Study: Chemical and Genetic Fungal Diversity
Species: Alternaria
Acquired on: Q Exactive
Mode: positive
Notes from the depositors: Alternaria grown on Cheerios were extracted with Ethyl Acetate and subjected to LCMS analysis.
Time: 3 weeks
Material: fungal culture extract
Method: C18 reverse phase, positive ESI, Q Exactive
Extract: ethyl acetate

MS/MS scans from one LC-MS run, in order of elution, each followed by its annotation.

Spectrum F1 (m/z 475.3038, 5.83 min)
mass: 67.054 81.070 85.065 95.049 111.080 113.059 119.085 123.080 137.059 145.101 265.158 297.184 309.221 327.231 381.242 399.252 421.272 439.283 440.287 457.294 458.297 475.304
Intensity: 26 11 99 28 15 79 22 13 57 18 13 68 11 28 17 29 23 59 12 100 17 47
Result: Composition C28H43O6+; not identified further.
Peak assignments: 67.054 C5H7+; 81.070 C6H9+; 85.065 C5H9O+; 95.049 C6H7O+; 111.080 C7H11O+; 113.059 C6H9O2+; 119.085 C9H11+; 123.080 C8H11O+; 137.059 C8H9O2+; 145.101 C11H13+; 297.184 C20H25O2+; 309.221 C22H29O+; 327.231 C22H31O2+; 381.242 C25H33O3+ (loss of C3H10O3); 399.252 C25H35O4+ (loss of C3H8O2); 421.272 C28H37O3+ (loss of 3 H2O); 439.283 C28H39O4+ (loss of 2 H2O); 457.294 C28H41O5+ (loss of H2O); 475.304 C28H43O6+ (precursor)

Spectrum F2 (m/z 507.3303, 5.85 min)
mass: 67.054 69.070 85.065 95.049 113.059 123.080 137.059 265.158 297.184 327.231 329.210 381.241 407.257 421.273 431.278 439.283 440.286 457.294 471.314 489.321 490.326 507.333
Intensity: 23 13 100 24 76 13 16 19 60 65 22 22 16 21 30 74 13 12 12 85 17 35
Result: Composition C29H47O7+; not identified further.
Peak assignments: 67.054 C5H7+; 69.070 C5H9+; 85.065 C5H9O+; 95.049 C6H7O+; 113.059 C6H9O2+; 123.080 C8H11O+; 137.059 C8H9O2+; 265.158 C19H21O+; 327.231 C22H31O2+; 329.210 C21H29O3+; 407.257 C27H35O3+; 421.273 C28H37O3+ (loss of CH10O4); 431.278 C26H39O5+ (loss of C3H8O2); 439.283 C28H39O4+ (loss of CH8O3); 457.294 C28H41O5+ (loss of CH6O2); 489.321 C29H45O6+ (loss of H2O); 507.333 C29H47O7+ (precursor)

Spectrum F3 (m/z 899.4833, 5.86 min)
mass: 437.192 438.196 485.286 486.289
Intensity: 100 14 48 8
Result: Unknown.

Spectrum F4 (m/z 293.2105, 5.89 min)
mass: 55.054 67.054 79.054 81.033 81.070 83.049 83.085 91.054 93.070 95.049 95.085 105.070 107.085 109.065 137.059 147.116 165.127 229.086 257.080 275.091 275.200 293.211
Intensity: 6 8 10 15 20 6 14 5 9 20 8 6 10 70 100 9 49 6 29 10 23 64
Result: Composition C18H29O3+; not identified further.
Peak assignments: 55.054 C4H7+; 67.054 C5H7+; 79.054 C6H7+; 81.033 C5H5O+; 81.070 C6H9+; 83.049 C5H7O+; 83.085 C6H11+; 91.054 C7H7+; 93.070 C7H9+; 95.049 C6H7O+; 95.085 C7H11+; 105.070 C8H9+; 107.085 C8H11+; 109.065 C7H9O+; 137.059 C8H9O2+; 147.116 C11H15+; 165.127 C11H17O+; 275.200 C18H27O2+ (loss of H2O); 293.211 C18H29O3+ (precursor)

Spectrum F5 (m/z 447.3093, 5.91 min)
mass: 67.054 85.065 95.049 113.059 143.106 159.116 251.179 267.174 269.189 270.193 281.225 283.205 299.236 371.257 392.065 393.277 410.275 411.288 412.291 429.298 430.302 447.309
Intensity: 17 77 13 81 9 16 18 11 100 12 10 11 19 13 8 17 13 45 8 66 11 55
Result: Composition C27H43O5+; not identified further. Likely class: Steroids and steroid derivatives.
Peak assignments: 67.054 C5H7+; 85.065 C5H9O+; 95.049 C6H7O+; 113.059 C6H9O2+; 143.106 C8H15O2+; 159.116 C12H15+; 269.189 C19H25O+; 281.225 C21H29+; 283.205 C20H27O+; 299.236 C21H31O+; 371.257 C24H35O3+ (loss of C3H8O2); 393.277 C27H37O2+ (loss of 3 H2O); 411.288 C27H39O3+ (loss of 2 H2O); 429.298 C27H41O4+ (loss of H2O); 447.309 C27H43O5+ (precursor)

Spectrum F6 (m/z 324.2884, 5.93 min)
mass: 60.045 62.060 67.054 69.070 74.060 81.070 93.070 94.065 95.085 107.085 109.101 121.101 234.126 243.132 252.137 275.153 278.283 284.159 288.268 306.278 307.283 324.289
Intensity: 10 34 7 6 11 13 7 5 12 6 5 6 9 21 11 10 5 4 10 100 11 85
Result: Composition C20H38NO2+; not identified further.
Peak assignments: 60.045 C2H6NO+; 62.060 C2H8NO+; 67.054 C5H7+; 69.070 C5H9+; 74.060 C3H8NO+; 81.070 C6H9+; 93.070 C7H9+; 94.065 C6H8N+; 95.085 C7H11+; 107.085 C8H11+; 109.101 C8H13+; 278.283 C19H36N+ (loss of CH2O2); 288.268 C20H34N+ (loss of 2 H2O); 306.278 C20H36NO+ (loss of H2O); 324.289 C20H38NO2+ (precursor)

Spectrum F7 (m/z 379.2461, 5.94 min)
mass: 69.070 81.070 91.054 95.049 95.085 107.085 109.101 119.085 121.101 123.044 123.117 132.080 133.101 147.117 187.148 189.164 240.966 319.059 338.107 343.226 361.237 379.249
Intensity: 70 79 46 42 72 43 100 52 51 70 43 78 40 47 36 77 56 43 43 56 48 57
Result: C22H35O5+; most likely C22H34O5 as [M+H]+. No structure assigned. Likely class: Prenol lipids.
Peak assignments: 69.070 C5H9+; 81.070 C6H9+; 91.054 C7H7+; 95.049 C6H7O+; 95.085 C7H11+; 107.085 C8H11+; 109.101 C8H13+; 119.085 C9H11+; 123.044 C7H7O2+; 123.117 C9H15+; 133.101 C10H13+; 147.117 C11H15+; 187.148 C14H19+; 189.164 C14H21+; 343.226 C22H31O3+ (loss of 2 H2O); 361.237 C22H33O4+ (loss of H2O); 379.249 C22H35O5+ (precursor)

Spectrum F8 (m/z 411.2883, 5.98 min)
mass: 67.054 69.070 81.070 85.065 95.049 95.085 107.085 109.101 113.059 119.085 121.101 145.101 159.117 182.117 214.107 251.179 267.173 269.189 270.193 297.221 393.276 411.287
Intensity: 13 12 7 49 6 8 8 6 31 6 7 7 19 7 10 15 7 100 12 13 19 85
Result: Composition C27H39O3+; not identified further. Likely class: Steroids and steroid derivatives.
Peak assignments: 67.054 C5H7+; 69.070 C5H9+; 81.070 C6H9+; 85.065 C5H9O+; 95.049 C6H7O+; 95.085 C7H11+; 107.085 C8H11+; 109.101 C8H13+; 113.059 C6H9O2+; 119.085 C9H11+; 145.101 C11H13+; 159.117 C12H15+; 251.179 C19H23+; 267.173 C19H23O+; 269.189 C19H25O+; 297.221 C21H29O+; 411.287 C27H39O3+ (precursor)

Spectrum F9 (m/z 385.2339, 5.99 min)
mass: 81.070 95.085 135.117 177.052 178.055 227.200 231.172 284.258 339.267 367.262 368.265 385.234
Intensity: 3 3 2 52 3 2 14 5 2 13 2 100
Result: C22H34NaO4+; most likely C22H34O4 as [M+Na]+. No structure assigned.
Peak assignments: 81.070 C6H9+; 95.085 C7H11+; 135.117 C10H15+; 177.052 C8H10NaO3+; 227.200 C14H27O2+; 231.172 C14H24NaO+; 385.234 C22H34NaO4+ (precursor)

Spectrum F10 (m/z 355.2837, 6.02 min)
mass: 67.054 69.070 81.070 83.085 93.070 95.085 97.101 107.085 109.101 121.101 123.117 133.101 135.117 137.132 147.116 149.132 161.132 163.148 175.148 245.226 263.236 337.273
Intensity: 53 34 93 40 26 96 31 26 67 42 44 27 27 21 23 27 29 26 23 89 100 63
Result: Composition C21H39O4+; not identified further.
Peak assignments: 67.054 C5H7+; 69.070 C5H9+; 81.070 C6H9+; 83.085 C6H11+; 93.070 C7H9+; 95.085 C7H11+; 97.101 C7H13+; 107.085 C8H11+; 109.101 C8H13+; 123.117 C9H15+; 133.101 C10H13+; 135.117 C10H15+; 137.132 C10H17+; 147.116 C11H15+; 149.132 C11H17+; 161.132 C12H17+; 163.148 C12H19+; 175.148 C13H19+; 245.226 C18H29+; 263.236 C18H31O+ (loss of C3H8O3); 337.273 C21H37O3+ (loss of H2O)

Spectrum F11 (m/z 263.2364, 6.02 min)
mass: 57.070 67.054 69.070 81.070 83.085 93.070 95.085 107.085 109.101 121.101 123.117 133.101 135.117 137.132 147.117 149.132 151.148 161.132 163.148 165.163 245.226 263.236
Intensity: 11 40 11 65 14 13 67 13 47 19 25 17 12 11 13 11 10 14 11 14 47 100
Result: Composition C18H31O+; not identified further. Likely class: Fatty Acyls.
Peak assignments: 57.070 C4H9+; 67.054 C5H7+; 69.070 C5H9+; 81.070 C6H9+; 83.085 C6H11+; 93.070 C7H9+; 95.085 C7H11+; 107.085 C8H11+; 109.101 C8H13+; 123.117 C9H15+; 133.101 C10H13+; 135.117 C10H15+; 137.132 C10H17+; 147.117 C11H15+; 149.132 C11H17+; 151.148 C11H19+; 161.132 C12H17+; 163.148 C12H19+; 165.163 C12H21+ (loss of C6H10O); 245.226 C18H29+ (loss of H2O); 263.236 C18H31O+ (precursor)

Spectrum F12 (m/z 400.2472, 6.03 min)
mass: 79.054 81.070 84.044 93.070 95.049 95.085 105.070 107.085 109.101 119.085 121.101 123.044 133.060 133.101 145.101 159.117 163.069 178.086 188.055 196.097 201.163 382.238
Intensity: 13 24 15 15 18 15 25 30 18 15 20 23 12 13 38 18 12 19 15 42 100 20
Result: Level 3: C24H33NO4 | [M+H]+ | Altersetin or isomer | CC=CC=CC1C=CC2CC(C)CCC2C1(C)C(O)=C1C(=O)C(C(C)O)N=C1O Could also be CC=CC=CC1C=CC2CC(C)CCC2C1(C)C(=O)c1c(O)[nH]c(C(C)O)c1O.
Peak assignments: 79.054 C6H7+; 81.070 C6H9+; 84.044 C4H6NO+; 93.070 C7H9+; 95.085 C7H11+; 105.070 C8H9+; 107.085 C8H11+; 109.101 C8H13+; 119.085 C9H11+; 133.101 C10H13+; 145.101 C11H13+; 159.117 C12H15+; 178.086 C10H12NO2+; 196.097 C10H14NO3+; 201.163 C15H21+; 382.238 C24H32NO3+ (loss of H2O)

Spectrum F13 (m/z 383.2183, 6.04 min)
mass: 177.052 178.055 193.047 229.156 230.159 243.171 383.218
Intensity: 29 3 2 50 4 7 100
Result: C22H32NaO4+; most likely C22H32O4 as [M+Na]+. No structure assigned. Likely class: Prenol lipids.
Peak assignments: 177.052 C8H10NaO3+; 193.047 C8H10NaO4+; 229.156 C14H22NaO+; 243.171 C15H24NaO+; 383.218 C22H32NaO4+ (precursor)

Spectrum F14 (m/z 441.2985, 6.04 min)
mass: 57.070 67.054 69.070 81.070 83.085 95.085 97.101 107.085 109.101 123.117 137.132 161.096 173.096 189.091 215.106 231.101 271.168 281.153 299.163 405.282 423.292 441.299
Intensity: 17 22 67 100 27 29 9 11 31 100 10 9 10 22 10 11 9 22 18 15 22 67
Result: Composition C28H41O4+; not identified further.
Peak assignments: 57.070 C4H9+; 67.054 C5H7+; 69.070 C5H9+; 81.070 C6H9+; 83.085 C6H11+; 95.085 C7H11+; 97.101 C7H13+; 107.085 C8H11+; 109.101 C8H13+; 123.117 C9H15+; 137.132 C10H17+; 161.096 C11H13O+; 173.096 C12H13O+; 189.091 C12H13O2+; 215.106 C14H15O2+; 231.101 C14H15O3+; 271.168 C18H23O2+; 281.153 C19H21O2+; 299.163 C19H23O3+; 441.299 C28H41O4+ (precursor)

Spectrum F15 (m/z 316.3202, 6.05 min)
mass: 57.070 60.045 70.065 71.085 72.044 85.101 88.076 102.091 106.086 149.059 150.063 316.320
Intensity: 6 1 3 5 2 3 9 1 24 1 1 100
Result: Composition C19H42NO2+; not identified further.
Peak assignments: 57.070 C4H9+; 71.085 C5H11+; 85.101 C6H13+; 316.320 C19H42NO2+ (precursor)

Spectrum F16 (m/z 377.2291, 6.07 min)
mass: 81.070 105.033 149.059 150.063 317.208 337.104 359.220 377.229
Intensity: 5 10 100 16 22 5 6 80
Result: C20H34NaO5+; most likely C20H34O5 as [M+Na]+. No structure assigned.
Peak assignments: 81.070 C6H9+; 105.033 C7H5O+; 149.059 C9H9O2+; 317.208 C18H30NaO3+ (loss of C2H4O2); 377.229 C20H34NaO5+ (precursor)

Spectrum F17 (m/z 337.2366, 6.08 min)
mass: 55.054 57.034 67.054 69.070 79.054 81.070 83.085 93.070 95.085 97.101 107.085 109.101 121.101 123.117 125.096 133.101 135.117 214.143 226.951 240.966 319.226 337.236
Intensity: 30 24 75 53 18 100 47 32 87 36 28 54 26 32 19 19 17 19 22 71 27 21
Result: Composition C20H33O4+; not identified further. This ion alone may not settle the call.
Peak assignments: 55.054 C4H7+; 57.034 C3H5O+; 67.054 C5H7+; 69.070 C5H9+; 79.054 C6H7+; 81.070 C6H9+; 83.085 C6H11+; 93.070 C7H9+; 95.085 C7H11+; 97.101 C7H13+; 107.085 C8H11+; 109.101 C8H13+; 123.117 C9H15+; 125.096 C8H13O+; 133.101 C10H13+; 135.117 C10H15+; 319.226 C20H31O3+ (loss of H2O); 337.236 C20H33O4+ (precursor)

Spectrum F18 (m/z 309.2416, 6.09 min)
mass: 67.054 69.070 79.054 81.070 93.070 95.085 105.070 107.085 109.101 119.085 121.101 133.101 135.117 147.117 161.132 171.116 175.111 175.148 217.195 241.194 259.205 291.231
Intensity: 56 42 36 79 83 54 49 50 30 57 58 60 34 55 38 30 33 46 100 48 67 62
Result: Composition C19H33O3+; not identified further.
Peak assignments: 67.054 C5H7+; 69.070 C5H9+; 79.054 C6H7+; 81.070 C6H9+; 93.070 C7H9+; 95.085 C7H11+; 105.070 C8H9+; 107.085 C8H11+; 109.101 C8H13+; 119.085 C9H11+; 133.101 C10H13+; 135.117 C10H15+; 147.117 C11H15+; 161.132 C12H17+; 175.148 C13H19+; 217.195 C16H25+ (loss of C3H8O3); 241.194 C18H25+ (loss of CH8O3); 259.205 C18H27O+ (loss of CH6O2); 291.231 C19H31O2+ (loss of H2O)

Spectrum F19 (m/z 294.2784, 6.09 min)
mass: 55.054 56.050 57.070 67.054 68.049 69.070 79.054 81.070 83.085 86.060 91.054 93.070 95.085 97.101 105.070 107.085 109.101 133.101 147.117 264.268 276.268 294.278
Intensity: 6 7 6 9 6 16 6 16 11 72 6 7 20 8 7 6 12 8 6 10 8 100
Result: Composition C19H36NO+; not identified further.
Peak assignments: 55.054 C4H7+; 56.050 C3H6N+; 57.070 C4H9+; 67.054 C5H7+; 68.049 C4H6N+; 69.070 C5H9+; 79.054 C6H7+; 81.070 C6H9+; 83.085 C6H11+; 86.060 C4H8NO+; 91.054 C7H7+; 93.070 C7H9+; 95.085 C7H11+; 97.101 C7H13+; 105.070 C8H9+; 107.085 C8H11+; 109.101 C8H13+; 133.101 C10H13+; 147.117 C11H15+; 264.268 C18H34N+ (loss of CH2O); 276.268 C19H34N+ (loss of H2O); 294.278 C19H36NO+ (precursor)

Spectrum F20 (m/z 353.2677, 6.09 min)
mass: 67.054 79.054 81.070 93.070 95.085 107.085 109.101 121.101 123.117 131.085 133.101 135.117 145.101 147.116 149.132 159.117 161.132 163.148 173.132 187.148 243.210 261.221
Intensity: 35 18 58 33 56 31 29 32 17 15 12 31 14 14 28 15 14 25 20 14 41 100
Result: [M+H]+ of MG 18:3, C21H36O4.
Peak assignments: 67.054 C5H7+; 79.054 C6H7+; 81.070 C6H9+; 93.070 C7H9+; 95.085 C7H11+; 107.085 C8H11+; 109.101 C8H13+; 123.117 C9H15+; 131.085 C10H11+; 133.101 C10H13+; 135.117 C10H15+; 145.101 C11H13+; 147.116 C11H15+; 149.132 C11H17+; 159.117 C12H15+; 161.132 C12H17+; 163.148 C12H19+; 173.132 C13H17+; 187.148 C14H19+; 243.210 C18H27+; 261.221 C18H29O+ (loss of C3H8O3)

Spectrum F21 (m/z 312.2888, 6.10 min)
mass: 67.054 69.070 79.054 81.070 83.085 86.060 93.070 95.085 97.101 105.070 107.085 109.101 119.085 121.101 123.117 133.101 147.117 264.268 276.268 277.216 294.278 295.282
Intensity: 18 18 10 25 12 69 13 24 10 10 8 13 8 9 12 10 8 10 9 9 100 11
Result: Composition C19H38NO2+; not identified further.
Peak assignments: 67.054 C5H7+; 69.070 C5H9+; 79.054 C6H7+; 81.070 C6H9+; 83.085 C6H11+; 86.060 C4H8NO+; 93.070 C7H9+; 95.085 C7H11+; 97.101 C7H13+; 105.070 C8H9+; 107.085 C8H11+; 109.101 C8H13+; 119.085 C9H11+; 123.117 C9H15+; 133.101 C10H13+; 147.117 C11H15+; 264.268 C18H34N+ (loss of CH4O2); 276.268 C19H34N+ (loss of 2 H2O); 294.278 C19H36NO+ (loss of H2O)

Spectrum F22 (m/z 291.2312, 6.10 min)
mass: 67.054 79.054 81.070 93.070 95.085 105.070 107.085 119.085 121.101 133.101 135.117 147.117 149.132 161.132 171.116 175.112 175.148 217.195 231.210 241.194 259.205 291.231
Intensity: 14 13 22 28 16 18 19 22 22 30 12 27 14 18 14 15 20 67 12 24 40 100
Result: Composition C19H31O2+; not identified further.
Peak assignments: 67.054 C5H7+; 79.054 C6H7+; 81.070 C6H9+; 93.070 C7H9+; 95.085 C7H11+; 105.070 C8H9+; 107.085 C8H11+; 119.085 C9H11+; 133.101 C10H13+; 135.117 C10H15+; 147.117 C11H15+; 149.132 C11H17+; 161.132 C12H17+; 175.112 C12H15O+; 175.148 C13H19+; 217.195 C16H25+ (loss of C3H6O2); 231.210 C17H27+ (loss of C2H4O2); 241.194 C18H25+ (loss of CH6O2); 259.205 C18H27O+ (loss of CH4O); 291.231 C19H31O2+ (precursor)

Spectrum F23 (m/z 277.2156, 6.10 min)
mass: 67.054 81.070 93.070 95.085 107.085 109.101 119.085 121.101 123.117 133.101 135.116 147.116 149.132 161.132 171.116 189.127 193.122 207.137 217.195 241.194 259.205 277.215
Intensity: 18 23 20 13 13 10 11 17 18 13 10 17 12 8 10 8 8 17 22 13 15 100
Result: Composition C18H29O2+; not identified further. Likely class: Fatty Acyls.
Peak assignments: 67.054 C5H7+; 81.070 C6H9+; 93.070 C7H9+; 95.085 C7H11+; 107.085 C8H11+; 109.101 C8H13+; 119.085 C9H11+; 123.117 C9H15+; 133.101 C10H13+; 135.116 C10H15+; 147.116 C11H15+; 149.132 C11H17+; 161.132 C12H17+; 189.127 C13H17O+ (loss of C5H12O); 193.122 C12H17O2+ (loss of C6H12); 207.137 C13H19O2+ (loss of C5H10); 217.195 C16H25+ (loss of C2H4O2); 241.194 C18H25+ (loss of 2 H2O); 259.205 C18H27O+ (loss of H2O); 277.215 C18H29O2+ (precursor)

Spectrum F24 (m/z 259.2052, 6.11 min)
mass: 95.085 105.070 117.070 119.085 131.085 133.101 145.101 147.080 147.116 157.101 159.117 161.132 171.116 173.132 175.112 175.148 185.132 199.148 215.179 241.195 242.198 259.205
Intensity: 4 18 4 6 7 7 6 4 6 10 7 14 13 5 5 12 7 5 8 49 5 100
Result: Composition C18H27O+; not identified further. Likely class: Fatty Acyls. Co-elutes with F18, which gives this ion as a fragment: possibly formed in the source.
Peak assignments: 95.085 C7H11+; 105.070 C8H9+; 117.070 C9H9+; 119.085 C9H11+; 131.085 C10H11+; 133.101 C10H13+; 145.101 C11H13+; 147.080 C10H11O+; 147.116 C11H15+; 157.101 C12H13+; 159.117 C12H15+; 161.132 C12H17+ (loss of C6H10O); 171.116 C13H15+ (loss of C5H12O); 173.132 C13H17+ (loss of C5H10O); 175.112 C12H15O+ (loss of C6H12); 175.148 C13H19+ (loss of C5H8O); 185.132 C14H17+ (loss of C4H10O); 199.148 C15H19+ (loss of C3H8O); 215.179 C16H23+ (loss of C2H4O); 241.195 C18H25+ (loss of H2O); 259.205 C18H27O+ (precursor)

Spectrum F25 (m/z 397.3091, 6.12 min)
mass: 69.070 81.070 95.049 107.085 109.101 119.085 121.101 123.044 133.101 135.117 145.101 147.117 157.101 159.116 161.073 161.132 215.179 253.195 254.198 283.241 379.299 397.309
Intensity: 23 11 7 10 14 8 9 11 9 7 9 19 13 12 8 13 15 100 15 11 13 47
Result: Composition C27H41O2+; not identified further.
Peak assignments: 69.070 C5H9+; 81.070 C6H9+; 95.049 C6H7O+; 107.085 C8H11+; 109.101 C8H13+; 119.085 C9H11+; 123.044 C7H7O2+; 133.101 C10H13+; 135.117 C10H15+; 145.101 C11H13+; 147.117 C11H15+; 157.101 C12H13+; 159.116 C12H15+; 161.132 C12H17+; 215.179 C16H23+; 253.195 C19H25+; 283.241 C21H31+; 379.299 C27H39O+ (loss of H2O); 397.309 C27H41O2+ (precursor)
